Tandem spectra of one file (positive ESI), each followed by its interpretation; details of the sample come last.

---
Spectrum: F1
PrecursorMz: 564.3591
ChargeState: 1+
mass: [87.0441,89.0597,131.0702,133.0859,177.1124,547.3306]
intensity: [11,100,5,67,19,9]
annotation: ["C4H7O2+","C4H9O2+","C6H11O3+","C6H13O3+","C8H17O4+","C24H51O13+ (loss of NH3)"]
ID: C24H50O13, [M+NH4]+: dodecaethylene glycol or an isomer (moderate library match). OCCOCCOCCOCCOCCOCCOCCOCCOCCOCCOCCOCCO. Elutes at 268 s.

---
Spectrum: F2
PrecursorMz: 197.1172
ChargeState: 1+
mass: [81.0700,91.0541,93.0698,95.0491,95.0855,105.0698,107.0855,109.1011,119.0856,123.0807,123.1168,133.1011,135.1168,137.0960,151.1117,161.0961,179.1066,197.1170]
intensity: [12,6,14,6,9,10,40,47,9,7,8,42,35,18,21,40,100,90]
annotation: ["C6H9+","C7H7+","C7H9+","C6H7O+","C7H11+","C8H9+ (loss of C3H8O3)","C8H11+ (loss of C3H6O3)","C8H13+ (loss of C3H4O3)","C9H11+ (loss of C2H6O3)","C8H11O+ (loss of C3H6O2)","C9H15+ (loss of C2H2O3)","C10H13+ (loss of CH2O2 + H2O)","C10H15+ (loss of CH2O3)","C9H13O+ (loss of C2H4O2)","C10H15O+ (loss of CH2O2)","C11H13O+ (loss of 2 H2O)","C11H15O2+ (loss of H2O)","precursor"]
ID: [M+H]+ of Loliolide (C11H16O3); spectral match. O1C(=O)C=C2C(C)(C)CC(O)CC12C. Elutes at 276 s.

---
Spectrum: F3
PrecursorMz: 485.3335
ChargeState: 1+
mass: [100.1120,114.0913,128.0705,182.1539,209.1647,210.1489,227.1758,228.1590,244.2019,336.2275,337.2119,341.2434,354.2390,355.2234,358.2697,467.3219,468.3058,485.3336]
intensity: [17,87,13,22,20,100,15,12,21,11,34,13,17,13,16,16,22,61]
annotation: ["C6H14N+","C6H12NO+","C6H10NO2+","C11H20NO+","C12H21N2O+","C12H20NO2+","C12H23N2O2+","C12H22NO3+","C12H26N3O2+","C18H30N3O3+","C18H29N2O4+","C18H33N2O4+","C18H32N3O4+","C18H31N2O5+","C18H36N3O4+","C24H43N4O5+ (loss of H2O)","C24H42N3O6+ (loss of NH3)","precursor"]
ID: C24H45N4O6+; most likely C24H44N4O6 as [M+H]+. No structure assigned. Likely class: Fatty Acyls. Estimated probability 0.98. Elutes at 272 s.

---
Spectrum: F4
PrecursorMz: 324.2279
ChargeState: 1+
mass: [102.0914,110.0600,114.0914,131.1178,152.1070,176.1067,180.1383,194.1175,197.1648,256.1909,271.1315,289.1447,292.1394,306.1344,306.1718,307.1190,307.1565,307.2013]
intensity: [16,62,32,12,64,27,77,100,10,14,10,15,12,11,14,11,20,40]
annotation: ["C5H12NO+","C6H8NO+","C6H12NO+","C6H15N2O+","C9H14NO+","C11H14NO+","C11H18NO+","C11H16NO2+","C11H21N2O+","C14H26NO3+ (loss of C3H4N2)",null,null,null,null,null,null,null,"C17H27N2O3+ (loss of NH3)"]
ID: The ion is C17H30N3O3+. Estimated probability 0.91. Elutes at 268 s.

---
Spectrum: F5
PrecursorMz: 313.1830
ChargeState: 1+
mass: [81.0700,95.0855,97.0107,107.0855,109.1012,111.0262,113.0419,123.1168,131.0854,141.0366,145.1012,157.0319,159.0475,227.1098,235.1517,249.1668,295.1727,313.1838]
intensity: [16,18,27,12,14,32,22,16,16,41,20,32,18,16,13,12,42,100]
annotation: ["C6H9+","C7H11+","C5H5S+","C8H11+","C8H13+","C6H7S+","C6H9S+","C9H15+","C10H11+","C7H9OS+","C11H13+","C7H9O2S+","C7H11O2S+","C12H19O2S+ (loss of C5H10O)","C15H23S+ (loss of C2H6O3)","C16H25S+ (loss of CH2O2 + H2O)","C17H27O2S+ (loss of H2O)","precursor"]
ID: Ion formula probably C17H29O3S+. Estimated probability 0.85. Elutes at 268 s.

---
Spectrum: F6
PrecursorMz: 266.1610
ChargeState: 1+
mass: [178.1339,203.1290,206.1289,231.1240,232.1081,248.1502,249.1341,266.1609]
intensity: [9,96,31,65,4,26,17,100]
annotation: ["C10H16N3+ (loss of C2H4N2O2)","C11H15N4+ (loss of CH5NO2)","C11H16N3O+ (loss of CH4N2O)","C12H15N4O+ (loss of H2O + NH3)",null,"C12H18N5O+ (loss of H2O)","C12H17N4O2+ (loss of NH3)","precursor"]
ID: C12H20N5O2+; most likely C12H19N5O2 as [M+H]+. No structure assigned. Estimated probability 0.76. Elutes at 270 s.

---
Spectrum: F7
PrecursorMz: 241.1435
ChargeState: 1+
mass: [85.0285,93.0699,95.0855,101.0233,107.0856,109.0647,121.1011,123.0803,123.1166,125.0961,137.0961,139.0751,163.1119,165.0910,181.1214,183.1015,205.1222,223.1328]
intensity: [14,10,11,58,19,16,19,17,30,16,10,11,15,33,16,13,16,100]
annotation: ["C4H5O2+","C7H9+","C7H11+","C4H5O3+","C8H11+","C7H9O+","C9H13+","C8H11O+","C9H15+","C8H13O+","C9H13O+","C8H11O2+","C11H15O+ (loss of C2H6O3)","C10H13O2+ (loss of C3H8O2)","C11H17O2+ (loss of C2H4O2)","C10H15O3+ (loss of C3H6O)","C13H17O2+ (loss of 2 H2O)","C13H19O3+ (loss of H2O)"]
ID: C13H21O4+; most likely C13H20O4 as [M+H]+. No structure assigned. Estimated probability 0.94. Elutes at 267 s.

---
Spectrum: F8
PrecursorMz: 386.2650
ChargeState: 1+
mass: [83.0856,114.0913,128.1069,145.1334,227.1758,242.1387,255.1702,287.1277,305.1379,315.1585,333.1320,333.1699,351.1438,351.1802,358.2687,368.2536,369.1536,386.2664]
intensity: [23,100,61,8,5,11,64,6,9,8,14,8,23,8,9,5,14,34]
annotation: ["C6H11+","C6H12NO+","C7H14NO+","C7H17N2O+","C12H23N2O2+","C12H20NO4+","C13H23N2O3+",null,null,null,null,null,null,null,"C18H36N3O4+ (loss of CO)","C19H34N3O4+ (loss of H2O)",null,"precursor"]
ID: C19H36N3O5+; most likely C19H35N3O5 as [M+H]+. No structure assigned. Estimated probability 0.95. Elutes at 268 s.

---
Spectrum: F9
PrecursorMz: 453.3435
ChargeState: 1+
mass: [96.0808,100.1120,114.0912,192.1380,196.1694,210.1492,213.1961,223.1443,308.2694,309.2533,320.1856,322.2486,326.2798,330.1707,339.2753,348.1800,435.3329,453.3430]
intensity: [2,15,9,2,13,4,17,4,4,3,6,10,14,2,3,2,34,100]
annotation: ["C6H10N+","C6H14N+","C6H12NO+","C12H18NO+","C12H22NO+","C12H20NO2+","C12H25N2O+","C12H19N2O2+","C18H34N3O+","C18H33N2O2+",null,"C18H32N3O2+","C18H36N3O2+",null,"C18H35N4O2+",null,"C24H43N4O3+ (loss of H2O)","precursor"]
ID: C24H45N4O4+; most likely C24H44N4O4 as [M+H]+. No structure assigned. Estimated probability 0.98. Elutes at 276 s.
Chance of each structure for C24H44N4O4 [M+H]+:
- O=C1CCCCCNC(=O)CCCCCNC(=O)CCCCC(=O)NCCCCCCN1 (in silico) (0.09)
- O=C1CCCCC(=O)NCCCCCCNC(=O)CCCCC(=O)NCCCCCCN1 (0.08)
- O=C1CCCCCNC(=O)CCCCCNC(=O)CCCCCNC(=O)CCCCCN1 (0.06)
- other (0.77)

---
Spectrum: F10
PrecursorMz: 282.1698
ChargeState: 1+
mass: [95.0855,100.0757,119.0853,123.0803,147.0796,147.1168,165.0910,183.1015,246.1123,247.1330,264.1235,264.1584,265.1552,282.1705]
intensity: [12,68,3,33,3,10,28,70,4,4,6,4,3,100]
annotation: ["C7H11+","C5H10NO+","C9H11+","C8H11O+","C10H11O+","C11H15+","C10H13O2+","C10H15O3+ (loss of C5H9NO)",null,"C15H19O3+ (loss of H2O + NH3)",null,"C15H22NO3+ (loss of H2O)",null,"precursor"]
ID: The ion is C15H24NO4+. Estimated probability 1.00. Elutes at 269 s.

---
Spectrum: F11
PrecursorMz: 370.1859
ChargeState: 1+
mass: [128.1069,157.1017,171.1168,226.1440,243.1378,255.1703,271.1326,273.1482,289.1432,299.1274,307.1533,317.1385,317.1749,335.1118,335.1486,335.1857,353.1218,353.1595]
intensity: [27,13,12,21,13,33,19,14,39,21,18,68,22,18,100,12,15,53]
annotation: [null,"C12H13+","C13H15+","C12H20NO3+","C16H19O2+",null,"C17H19O3+ (loss of CH9NO4)","C17H21O3+ (loss of CH7NO4)","C17H21O4+ (loss of CH7NO3)","C18H19O4+ (loss of H9NO3)","C17H23O5+ (loss of CH5NO2)","C18H21O5+ (loss of 2 H2O + NH3)",null,null,"C18H23O6+ (loss of H2O + NH3)",null,null,"C18H25O7+ (loss of NH3)"]
ID: The ion is C18H28NO7+. Estimated probability 1.00. Elutes at 269 s.

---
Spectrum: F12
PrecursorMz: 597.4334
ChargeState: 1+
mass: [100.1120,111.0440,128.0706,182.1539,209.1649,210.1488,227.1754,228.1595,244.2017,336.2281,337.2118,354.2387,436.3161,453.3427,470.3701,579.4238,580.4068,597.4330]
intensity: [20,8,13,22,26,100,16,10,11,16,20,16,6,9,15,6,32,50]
annotation: ["C6H14N+","C6H7O2+","C6H10NO2+","C11H20NO+","C12H21N2O+","C12H20NO2+","C12H23N2O2+","C12H22NO3+","C12H26N3O2+","C18H30N3O3+","C18H29N2O4+","C18H32N3O4+","C24H42N3O4+","C24H45N4O4+","C24H48N5O4+","C30H55N6O5+ (loss of H2O)","C30H54N5O6+ (loss of NH3)","precursor"]
ID: C30H57N6O6+; most likely C30H56N6O6 as [M+H]+. No structure assigned. Likely class: Fatty Acyls. Estimated probability 0.95. Elutes at 270 s.
Chance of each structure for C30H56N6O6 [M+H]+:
- NC(=O)CCCCC(=O)NCCCCCCNC(=O)CCCCC(=O)NCCCCCCNC(=O)CCCCC(N)=O (in silico) (0.14)
- other (0.86)

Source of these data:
Source given for the study: environmental samples
Mass spectrometer: Q Exactive
Preparation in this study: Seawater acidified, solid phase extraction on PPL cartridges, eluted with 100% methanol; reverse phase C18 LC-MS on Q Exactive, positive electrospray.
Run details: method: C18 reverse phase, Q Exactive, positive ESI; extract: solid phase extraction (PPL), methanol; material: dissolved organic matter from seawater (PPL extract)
Study: Lab ETNP 2017 and 2018
Keywords: DOM, marine metabolomes
MassIVE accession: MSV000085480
